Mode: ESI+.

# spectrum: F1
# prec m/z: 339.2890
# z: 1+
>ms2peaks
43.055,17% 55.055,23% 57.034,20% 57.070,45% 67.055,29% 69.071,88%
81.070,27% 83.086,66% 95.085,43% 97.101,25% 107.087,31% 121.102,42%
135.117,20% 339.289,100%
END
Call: Ion formula C21H39O3+; adduct and structure open. Likely class: Glycerolipids. Confidence 1.00.
Peak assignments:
339.289 C21H39O3+ (precursor)
135.117 C10H15+
97.101 C7H13+
95.085 C7H11+
83.086 C6H11+
81.070 C6H9+
69.071 C5H9+
67.055 C5H7+
57.070 C4H9+
57.034 C3H5O+
55.055 C4H7+
43.055 C3H7+

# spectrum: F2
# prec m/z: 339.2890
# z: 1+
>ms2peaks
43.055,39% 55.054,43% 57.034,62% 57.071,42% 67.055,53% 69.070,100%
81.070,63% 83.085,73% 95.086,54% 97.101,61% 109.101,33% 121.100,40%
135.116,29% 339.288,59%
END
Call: Ion formula C21H39O3+; adduct and structure open. Likely class: Glycerolipids. Confidence 1.00.
Peak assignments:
339.288 C21H39O3+ (precursor)
135.116 C10H15+
121.100 C9H13+
109.101 C8H13+
97.101 C7H13+
95.086 C7H11+
83.085 C6H11+
81.070 C6H9+
69.070 C5H9+
67.055 C5H7+
57.071 C4H9+
57.034 C3H5O+
55.054 C4H7+
43.055 C3H7+

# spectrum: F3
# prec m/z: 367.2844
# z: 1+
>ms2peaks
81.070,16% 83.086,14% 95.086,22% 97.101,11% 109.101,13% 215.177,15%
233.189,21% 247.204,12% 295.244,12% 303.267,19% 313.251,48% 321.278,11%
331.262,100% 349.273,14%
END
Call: Ion formula C22H39O4+; adduct and structure open. Confidence 0.98.
Peak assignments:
349.273 C22H37O3+ (H2O lost)
331.262 C22H35O2+ (2 H2O lost)
321.278 C21H37O2+ (CH2O2 lost)
313.251 C22H33O+ (3 H2O lost)
303.267 C21H35O+ (CH2O2 + H2O lost)
247.204 C17H27O+ (C5H12O3 lost)
233.189 C16H25O+ (C6H14O3 lost)
109.101 C8H13+
97.101 C7H13+
95.086 C7H11+
83.086 C6H11+
81.070 C6H9+

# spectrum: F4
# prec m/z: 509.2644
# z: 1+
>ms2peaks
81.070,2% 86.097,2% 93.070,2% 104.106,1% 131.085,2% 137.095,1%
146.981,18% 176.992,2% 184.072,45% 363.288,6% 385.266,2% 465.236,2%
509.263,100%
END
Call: No confident match or formula.

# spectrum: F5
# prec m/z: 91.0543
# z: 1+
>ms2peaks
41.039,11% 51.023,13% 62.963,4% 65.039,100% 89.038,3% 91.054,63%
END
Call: Ion formula C7H7+; adduct and structure open. Confidence 0.99.
Peak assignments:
91.054 C7H7+ (precursor)
65.039 C5H5+ (C2H2 lost)
51.023 C4H3+ (C3H4 lost)
41.039 C3H5+ (C4H2 lost)

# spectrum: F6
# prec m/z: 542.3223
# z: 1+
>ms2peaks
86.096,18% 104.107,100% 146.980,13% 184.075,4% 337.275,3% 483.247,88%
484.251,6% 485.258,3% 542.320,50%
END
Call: C26H50NNaO7P+; most likely C26H50NO7P as [M+Na]+. No structure assigned. Likely class: Glycerophospholipids. Confidence 0.98.
Peak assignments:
542.320 C26H50NNaO7P+ (precursor)
483.247 C23H41NaO7P+ (C3H9N lost)
184.075 C12H10NO+
146.980 C2H5NaO4P+
104.107 C5H14NO+
86.096 C5H12N+

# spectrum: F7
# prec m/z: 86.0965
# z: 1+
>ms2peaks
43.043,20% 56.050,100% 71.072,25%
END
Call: Ion formula C5H12N+; adduct and structure open. May be an in-source fragment. Confidence 1.00.
Peak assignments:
56.050 C3H6N+ (C2H6 lost)

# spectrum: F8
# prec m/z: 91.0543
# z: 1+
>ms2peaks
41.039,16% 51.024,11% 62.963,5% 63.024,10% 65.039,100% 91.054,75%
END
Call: Ion formula C7H7+; adduct and structure open. Confidence 0.99.
Peak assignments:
91.054 C7H7+ (precursor)
65.039 C5H5+ (C2H2 lost)
63.024 C5H3+ (C2H4 lost)
51.024 C4H3+ (C3H4 lost)
41.039 C3H5+ (C4H2 lost)

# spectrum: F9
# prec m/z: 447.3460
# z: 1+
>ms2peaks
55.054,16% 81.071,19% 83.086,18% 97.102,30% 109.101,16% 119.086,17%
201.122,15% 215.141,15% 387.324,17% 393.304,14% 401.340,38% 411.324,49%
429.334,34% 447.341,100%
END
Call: Unknown.

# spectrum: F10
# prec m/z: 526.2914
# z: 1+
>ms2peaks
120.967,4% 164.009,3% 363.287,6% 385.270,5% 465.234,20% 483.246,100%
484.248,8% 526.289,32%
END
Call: [M+Na]+ of LPE 20:3, C25H46NO7P. Confidence 0.95.
Peak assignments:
526.289 C25H46NNaO7P+ (precursor)
483.246 C23H41NaO7P+ (C2H5N lost)
465.234 C23H39NaO6P+ (C2H7NO lost)
385.270 C23H38NaO3+ (C2H8NO4P lost)

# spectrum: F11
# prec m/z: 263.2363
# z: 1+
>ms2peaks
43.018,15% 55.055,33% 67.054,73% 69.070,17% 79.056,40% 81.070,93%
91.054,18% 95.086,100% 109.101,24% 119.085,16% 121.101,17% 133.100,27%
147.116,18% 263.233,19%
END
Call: Ion formula C18H31O+; adduct and structure open. Likely class: Fatty Acyls. Confidence 1.00.
Peak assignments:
147.116 C11H15+ (C7H16O lost)
133.100 C10H13+ (C8H18O lost)
121.101 C9H13+ (C9H18O lost)
119.085 C9H11+ (C9H20O lost)
109.101 C8H13+ (C10H18O lost)
95.086 C7H11+ (C11H20O lost)
91.054 C7H7+ (C11H24O lost)
81.070 C6H9+ (C12H22O lost)
69.070 C5H9+ (C13H22O lost)
67.054 C5H7+ (C13H24O lost)
55.055 C4H7+
43.018 C2H3O+

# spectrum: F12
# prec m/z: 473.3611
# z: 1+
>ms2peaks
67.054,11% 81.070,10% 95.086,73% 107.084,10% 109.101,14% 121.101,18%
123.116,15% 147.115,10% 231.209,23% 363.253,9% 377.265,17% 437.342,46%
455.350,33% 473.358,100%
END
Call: Ion formula C30H49O4+; adduct and structure open. Confidence 0.96.
Peak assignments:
473.358 C30H49O4+ (precursor)
455.350 C30H47O3+ (H2O lost)
437.342 C30H45O2+ (2 H2O lost)
363.253 C22H35O4+ (C8H14 lost)
231.209 C17H27+
147.115 C11H15+
123.116 C9H15+
121.101 C9H13+
109.101 C8H13+
107.084 C8H11+
95.086 C7H11+
81.070 C6H9+
67.054 C5H7+

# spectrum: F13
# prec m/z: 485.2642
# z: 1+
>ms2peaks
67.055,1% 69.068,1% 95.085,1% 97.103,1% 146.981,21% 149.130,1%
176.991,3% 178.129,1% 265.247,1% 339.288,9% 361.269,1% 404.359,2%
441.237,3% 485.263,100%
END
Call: C23H43NaO7P+; most likely C23H43O7P as [M+Na]+. No structure assigned. Likely class: Glycerophospholipids. Confidence 0.93.
Structure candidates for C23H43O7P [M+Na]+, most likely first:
CCCCCCCCC=CCCCCCCCC(=O)OCC(O)COP1(=O)OCCO1 (in silico), p=0.17
C=COP(=O)(O)OCC(O)COC(=O)CCCCCCCC=CCCCCCCCC (in silico), p=0.03
something else, p=0.80
Peak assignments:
485.263 C23H43NaO7P+ (precursor)
361.269 C21H38NaO3+ (C2H5O4P lost)
176.991 C3H7NaO5P+
146.981 C2H5NaO4P+
95.085 C7H11+
67.055 C5H7+

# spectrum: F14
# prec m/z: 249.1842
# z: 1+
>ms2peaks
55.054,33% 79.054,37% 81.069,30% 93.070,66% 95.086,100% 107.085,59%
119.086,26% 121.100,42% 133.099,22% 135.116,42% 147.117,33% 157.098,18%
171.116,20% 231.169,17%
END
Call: Ion formula C16H25O2+; adduct and structure open. Confidence 1.00.
Peak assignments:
171.116 C13H15+ (C3H10O2 lost)
147.117 C11H15+ (C5H10O2 lost)
135.116 C10H15+ (C6H10O2 lost)
121.100 C9H13+ (C7H12O2 lost)
119.086 C9H11+ (C7H14O2 lost)
107.085 C8H11+ (C8H14O2 lost)
95.086 C7H11+ (C9H14O2 lost)
93.070 C7H9+ (C9H16O2 lost)
81.069 C6H9+ (C10H16O2 lost)
79.054 C6H7+ (C10H18O2 lost)
55.054 C4H7+ (C12H18O2 lost)

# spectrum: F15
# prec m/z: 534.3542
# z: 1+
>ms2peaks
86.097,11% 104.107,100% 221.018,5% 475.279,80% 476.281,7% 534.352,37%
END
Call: C25H54NNaO7P+; most likely C25H54NO7P as [M+Na]+. No structure assigned. Likely class: Glycerophospholipids. Confidence 0.99.
Structure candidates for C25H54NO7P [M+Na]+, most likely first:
1-O-(2-methoxyhexadecyl)-glycerol-3-phosphocholine, CCCCCCCCCCCCCCC(COCC(O)COP(=O)([O-])OCC[N+](C)(C)C)OC, p=0.30
CCCCCCCCCCCCCCCC(C)(O)OCC(O)COP(=O)([O-])OCC[N+](C)(C)C, p=0.06
CCCCCCCCCCCCCCC(O)COCC(COP(=O)([O-])OCC[N+](C)(C)C)OC, p=0.06
something else, p=0.58
Peak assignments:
534.352 C25H54NNaO7P+ (precursor)
475.279 C22H45NaO7P+ (C3H9N lost)
221.018 C5H11NaO6P+
104.107 C5H14NO+
86.097 C5H12N+

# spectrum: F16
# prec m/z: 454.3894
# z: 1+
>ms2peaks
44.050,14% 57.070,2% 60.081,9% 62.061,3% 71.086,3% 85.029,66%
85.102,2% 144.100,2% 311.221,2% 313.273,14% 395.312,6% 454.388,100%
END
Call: Fragments are those of a acylcarnitine. Mass fits CAR 20:1, C27H51NO4, as [M+H]+. Double-bond position and branching are not determined.
Peak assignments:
454.388 C27H52NO4+ (precursor)
395.312 C24H43O4+ (C3H9N lost)
313.273 C19H37O3+ (C8H15NO lost)
85.029 C4H5O2+
71.086 C5H11+
62.061 C2H8NO+
60.081 C3H10N+
44.050 C2H6N+

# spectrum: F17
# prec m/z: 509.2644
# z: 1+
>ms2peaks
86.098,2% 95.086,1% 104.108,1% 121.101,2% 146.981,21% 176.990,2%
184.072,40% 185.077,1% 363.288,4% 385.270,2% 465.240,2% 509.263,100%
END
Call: No confident match or formula.

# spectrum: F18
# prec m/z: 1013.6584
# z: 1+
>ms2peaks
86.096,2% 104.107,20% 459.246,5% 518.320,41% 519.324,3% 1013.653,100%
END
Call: Ion formula C48H100N2NaO14P2+; adduct and structure open. Likely class: Glycerophospholipids. Confidence 0.99.
Peak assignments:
1013.653 C48H100N2NaO14P2+ (precursor)
104.107 C5H14NO+

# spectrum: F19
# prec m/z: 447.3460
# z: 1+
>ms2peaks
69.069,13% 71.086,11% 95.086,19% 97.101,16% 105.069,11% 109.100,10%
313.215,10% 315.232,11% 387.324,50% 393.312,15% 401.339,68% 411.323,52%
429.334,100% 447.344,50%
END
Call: Ion formula C28H47O4+; adduct and structure open. Confidence 0.99.
Structure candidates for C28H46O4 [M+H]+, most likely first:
CC(C)C(C)CCC(C)C1CCC2C3=CCC(CC(=O)O)C(C)(CC(=O)O)C3CCC21C, p=0.10
something else, p=0.90
Peak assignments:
447.344 C28H47O4+ (precursor)
429.334 C28H45O3+ (H2O lost)
411.323 C28H43O2+ (2 H2O lost)
401.339 C27H45O2+ (CH2O2 lost)
393.312 C28H41O+ (3 H2O lost)
387.324 C26H43O2+ (C2H4O2 lost)
315.232 C21H31O2+ (C7H16O2 lost)
109.100 C8H13+
105.069 C8H9+
97.101 C7H13+
95.086 C7H11+
71.086 C5H11+
69.069 C5H9+

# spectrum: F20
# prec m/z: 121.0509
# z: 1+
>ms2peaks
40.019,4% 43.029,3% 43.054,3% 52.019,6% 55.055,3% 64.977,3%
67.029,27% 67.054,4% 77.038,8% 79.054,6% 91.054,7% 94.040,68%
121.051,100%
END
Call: Purine, C5H4N4, [M+H]+, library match (level 2). SMILES c1ncc2nc[nH]c2n1. Class: Organoheterocyclic compounds / Imidazopyrimidines. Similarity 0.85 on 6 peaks.
Peak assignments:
121.051 C5H5N4+ (precursor)
94.040 C4H4N3+ (HCN lost)
67.029 C3H3N2+ (C2H2N2 lost)
52.019 C3H2N+ (C2H3N3 lost)
40.019 C2H2N+ (C3H3N3 lost)

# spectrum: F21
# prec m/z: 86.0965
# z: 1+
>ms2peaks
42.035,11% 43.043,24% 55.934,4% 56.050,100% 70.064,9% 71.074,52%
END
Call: Ion formula C5H12N+; adduct and structure open. May be an in-source fragment. Confidence 1.00.
Peak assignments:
56.050 C3H6N+ (C2H6 lost)
42.035 C2H4N+ (C3H8 lost)

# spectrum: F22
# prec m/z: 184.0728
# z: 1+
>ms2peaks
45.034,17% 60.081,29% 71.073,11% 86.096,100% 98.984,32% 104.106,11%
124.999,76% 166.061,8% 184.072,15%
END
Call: Ion formula C5H15NO4P+; adduct and structure open. Confidence 1.00.
Peak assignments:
184.072 C5H15NO4P+ (precursor)
166.061 C5H13NO3P+ (H2O lost)
124.999 C2H6O4P+ (C3H9N lost)
104.106 C5H14NO+ (HPO3 lost)
98.984 H4O4P+ (C5H11N lost)
86.096 C5H12N+ (H3PO4 lost)
60.081 C3H10N+ (C2H5O4P lost)
45.034 C2H5O+ (C3H10NO3P lost)

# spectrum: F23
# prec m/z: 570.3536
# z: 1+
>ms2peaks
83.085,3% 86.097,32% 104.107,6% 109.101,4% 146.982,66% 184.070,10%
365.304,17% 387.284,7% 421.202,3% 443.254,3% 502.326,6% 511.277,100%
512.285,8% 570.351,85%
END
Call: C28H54NNaO7P+; most likely C28H54NO7P as [M+Na]+. No structure assigned. Likely class: Glycerophospholipids. Confidence 0.93.
Peak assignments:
570.351 C28H54NNaO7P+ (precursor)
511.277 C25H45NaO7P+ (C3H9N lost)
387.284 C23H40NaO3+ (C5H14NO4P lost)
146.982 C2H5NaO4P+
104.107 C5H14NO+
86.097 C5H12N+

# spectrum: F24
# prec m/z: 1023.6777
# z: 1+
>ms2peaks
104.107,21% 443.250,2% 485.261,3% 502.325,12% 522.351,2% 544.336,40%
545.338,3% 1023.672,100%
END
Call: Not annotated.

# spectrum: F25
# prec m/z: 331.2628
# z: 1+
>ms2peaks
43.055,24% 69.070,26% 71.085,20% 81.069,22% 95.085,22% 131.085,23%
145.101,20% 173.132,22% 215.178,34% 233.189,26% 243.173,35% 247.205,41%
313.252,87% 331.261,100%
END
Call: Ion formula C22H35O2+; adduct and structure open. Confidence 1.00.
Peak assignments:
331.261 C22H35O2+ (precursor)
313.252 C22H33O+ (H2O lost)
247.205 C17H27O+ (C5H8O lost)
243.173 C17H23O+ (C5H12O lost)
233.189 C16H25O+ (C6H10O lost)
215.178 C16H23+ (C6H12O2 lost)
173.132 C13H17+ (C9H18O2 lost)
145.101 C11H13+ (C11H22O2 lost)
131.085 C10H11+
95.085 C7H11+
81.069 C6H9+
71.085 C5H11+
69.070 C5H9+
43.055 C3H7+

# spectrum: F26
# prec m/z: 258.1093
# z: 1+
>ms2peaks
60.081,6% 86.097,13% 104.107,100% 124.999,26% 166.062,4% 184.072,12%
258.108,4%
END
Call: C8H20NO6P, seen as [M+H]+. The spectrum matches Glycero-3-phosphocholine, C[N+](C)(C)CCOP(=O)([O-])OCC(O)CO (MSI level 2). (Lipids and lipid-like molecules / Glycerophospholipids). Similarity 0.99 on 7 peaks.
Peak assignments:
258.108 C8H21NO6P+ (precursor)
184.072 C5H15NO4P+ (C3H6O2 lost)
166.062 C5H13NO3P+ (C3H8O3 lost)
124.999 C2H6O4P+ (C6H15NO2 lost)
104.107 C5H14NO+ (C3H7O5P lost)
86.097 C5H12N+ (C3H9O6P lost)
60.081 C3H10N+ (C5H11O6P lost)

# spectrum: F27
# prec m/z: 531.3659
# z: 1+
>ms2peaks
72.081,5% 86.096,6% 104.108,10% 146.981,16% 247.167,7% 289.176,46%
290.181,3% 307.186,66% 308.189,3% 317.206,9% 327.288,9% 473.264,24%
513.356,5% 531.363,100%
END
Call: C30H52NaO6+; most likely C30H52O6 as [M+Na]+. No structure assigned. Confidence 0.90.
Peak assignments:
531.363 C30H52NaO6+ (precursor)
513.356 C30H50NaO5+ (H2O lost)
327.288 C20H39O3+
317.206 C18H30NaO3+
307.186 C16H28NaO4+
289.176 C16H26NaO3+

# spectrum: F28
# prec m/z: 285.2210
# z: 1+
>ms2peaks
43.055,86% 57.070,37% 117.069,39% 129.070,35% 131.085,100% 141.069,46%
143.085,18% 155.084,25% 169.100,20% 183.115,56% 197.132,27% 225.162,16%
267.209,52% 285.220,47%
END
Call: Ion formula C20H29O+; adduct and structure open. Confidence 1.00.
Peak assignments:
285.220 C20H29O+ (precursor)
267.209 C20H27+ (H2O lost)
225.162 C17H21+ (C3H8O lost)
197.132 C15H17+ (C5H12O lost)
183.115 C14H15+ (C6H14O lost)
169.100 C13H13+ (C7H16O lost)
155.084 C12H11+ (C8H18O lost)
143.085 C11H11+ (C9H18O lost)
141.069 C11H9+ (C9H20O lost)
131.085 C10H11+ (C10H18O lost)
129.070 C10H9+ (C10H20O lost)
117.069 C9H9+ (C11H20O lost)
57.070 C4H9+
43.055 C3H7+

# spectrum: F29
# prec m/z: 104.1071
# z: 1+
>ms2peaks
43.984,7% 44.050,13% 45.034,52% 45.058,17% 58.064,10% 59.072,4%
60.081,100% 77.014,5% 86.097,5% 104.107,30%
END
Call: [M]+ of Choline (C5H14NO); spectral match. C[N+](C)(C)CCO. Class: Organonitrogen compounds. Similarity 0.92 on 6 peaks.
Peak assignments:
104.107 C5H14NO+ (precursor)
60.081 C3H10N+ protonated trimethylamine
58.064 C3H8N+ dimethyliminium
45.034 C2H5O+ (C3H9N lost)
44.050 C2H6N+ (C3H8O lost)

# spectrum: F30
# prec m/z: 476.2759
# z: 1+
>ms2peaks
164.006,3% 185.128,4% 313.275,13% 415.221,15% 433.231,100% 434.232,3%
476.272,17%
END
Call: C21H44NO7P, seen as [M+Na]+: LPE 16:0. The spectrum gives chain length, not branching or attachment site. Compound class: lysophosphatidylethanolamine. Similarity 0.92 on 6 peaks.
Peak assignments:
476.272 C21H44NNaO7P+ (precursor)
433.231 C19H39NaO7P+ (C2H5N lost)
415.221 C19H37NaO6P+ (C2H7NO lost)
313.275 C19H37O3+ (C2H7NNaO4P lost)

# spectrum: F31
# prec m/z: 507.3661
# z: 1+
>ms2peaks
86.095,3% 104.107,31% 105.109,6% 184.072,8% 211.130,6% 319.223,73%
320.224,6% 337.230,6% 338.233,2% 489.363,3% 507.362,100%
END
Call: Unknown.

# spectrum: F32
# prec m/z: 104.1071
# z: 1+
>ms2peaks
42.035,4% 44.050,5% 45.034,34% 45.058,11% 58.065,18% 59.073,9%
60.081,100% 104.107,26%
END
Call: C5H14NO, seen as [M]+. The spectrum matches Choline, C[N+](C)(C)CCO (MSI level 2). A positional isomer or stereoisomer could give the same spectrum. Belongs to Organonitrogen compounds. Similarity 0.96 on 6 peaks.
Peak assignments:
104.107 C5H14NO+ (precursor)
60.081 C3H10N+ protonated trimethylamine
58.065 C3H8N+ dimethyliminium
45.034 C2H5O+ (C3H9N lost)
44.050 C2H6N+ (C3H8O lost)

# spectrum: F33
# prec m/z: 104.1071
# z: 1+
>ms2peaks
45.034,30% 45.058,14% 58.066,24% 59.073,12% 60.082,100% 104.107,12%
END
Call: Level 2: Choline | C5H14NO | [M]+ | C[N+](C)(C)CCO Isomers are not excluded. Belongs to Organic nitrogen compounds > Organonitrogen compounds. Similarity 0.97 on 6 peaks.
Peak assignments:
104.107 C5H14NO+ (precursor)
60.082 C3H10N+ protonated trimethylamine
58.066 C3H8N+ dimethyliminium
45.034 C2H5O+ (C3H9N lost)

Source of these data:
Organism: Homo sapiens
Acquired on: 6545 Q-TOF LC/MS
Dataset: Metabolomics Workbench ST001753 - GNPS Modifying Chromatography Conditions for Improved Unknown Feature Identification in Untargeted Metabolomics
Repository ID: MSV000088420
